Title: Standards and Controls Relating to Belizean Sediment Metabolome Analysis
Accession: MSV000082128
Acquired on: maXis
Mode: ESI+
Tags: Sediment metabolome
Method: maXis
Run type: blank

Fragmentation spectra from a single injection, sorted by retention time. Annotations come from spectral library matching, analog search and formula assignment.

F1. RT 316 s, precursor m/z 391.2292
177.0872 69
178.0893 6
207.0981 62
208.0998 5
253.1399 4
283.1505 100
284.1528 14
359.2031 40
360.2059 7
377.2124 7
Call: C15H30N6O6, seen as [M+H]+. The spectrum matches Hexa(methoxymethyl)melamine, COCN(COC)c1nc(N(COC)COC)nc(N(COC)COC)n1 (MSI level 2).
Peak formulas, by exact mass: 377.2124 = C14H29N6O6+ (CH2 lost); 283.1505 = C13H21N3O4+•; 207.0981 = C8H11N6O+ (C7H20O5 lost); 177.0872 = C7H9N6+

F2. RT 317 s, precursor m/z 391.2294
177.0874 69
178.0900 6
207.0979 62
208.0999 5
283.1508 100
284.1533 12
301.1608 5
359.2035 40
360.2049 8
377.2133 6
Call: [M+H]+ of Hexa(methoxymethyl)melamine (C15H30N6O6); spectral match. COCN(COC)c1nc(N(COC)COC)nc(N(COC)COC)n1.
Peak formulas, by exact mass: 377.2133 = C14H29N6O6+ (CH2 lost); 301.1608 = C11H21N6O4+ (C4H10O2 lost); 283.1508 = C13H21N3O4+•; 207.0979 = C8H11N6O+ (C7H20O5 lost); 177.0874 = C7H9N6+

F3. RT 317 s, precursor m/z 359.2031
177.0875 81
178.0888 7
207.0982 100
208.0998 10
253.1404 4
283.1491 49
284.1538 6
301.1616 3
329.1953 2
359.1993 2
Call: Ion formula C14H27N6O5+; adduct and structure open. (p = 0.97).
Peak formulas, by exact mass: 359.1993 = precursor; 283.1491 = C11H19N6O3+ (C3H8O2 lost); 207.0982 = C10H13N3O2+•; 177.0875 = C7H9N6+ (C7H18O5 lost)
Possible structures for C14H28N6O6 [M+H-H2O]+ (probability): COCN(CO)c1nc(N(COC)COC)nc(N(COC)COC)n1, p=0.30; none of these, p=0.70

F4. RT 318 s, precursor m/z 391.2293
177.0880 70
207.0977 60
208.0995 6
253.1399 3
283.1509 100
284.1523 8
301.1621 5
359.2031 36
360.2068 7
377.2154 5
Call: [M+H]+, C15H30N6O6, COCN(COC)c1nc(N(COC)COC)nc(N(COC)COC)n1, Hexa(methoxymethyl)melamine [level 2].
Peak formulas, by exact mass: 283.1509 = C13H21N3O4+•; 207.0977 = C8H11N6O+ (C7H20O5 lost); 177.0880 = C7H9N6+

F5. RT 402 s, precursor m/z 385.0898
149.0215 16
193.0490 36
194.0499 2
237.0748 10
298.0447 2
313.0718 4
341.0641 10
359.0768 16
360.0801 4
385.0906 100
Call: Ion formula C20H17O8+; adduct and structure open. (p = 0.98).
Peak formulas, by exact mass: 385.0906 = precursor; 341.0641 = C18H13O7+ (C2H4O lost); 237.0748 = C12H13O5+ (C8H4O3 lost); 193.0490 = C10H9O4+ (C10H8O4 lost); 149.0215 = C8H5O3+

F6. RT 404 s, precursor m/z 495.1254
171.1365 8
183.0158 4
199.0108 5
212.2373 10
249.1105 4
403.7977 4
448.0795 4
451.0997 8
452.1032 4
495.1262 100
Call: No confident match or formula.

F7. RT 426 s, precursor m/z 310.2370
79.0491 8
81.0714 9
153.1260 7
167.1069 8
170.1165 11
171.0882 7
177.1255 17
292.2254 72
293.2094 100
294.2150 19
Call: Ion formula C18H32NO3+; adduct and structure open. (p = 0.98).
Peak formulas, by exact mass: 293.2094 = C18H29O3+ (NH3 lost); 292.2254 = C18H30NO2+ (H2O lost); 177.1255 = C12H17O+ (C6H15NO2 lost); 170.1165 = C9H16NO2+ (C9H16O lost); 153.1260 = C10H17O+ (C8H15NO2 lost)

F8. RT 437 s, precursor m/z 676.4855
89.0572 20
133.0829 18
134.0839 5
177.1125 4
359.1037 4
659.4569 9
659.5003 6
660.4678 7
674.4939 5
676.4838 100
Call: Unassigned.
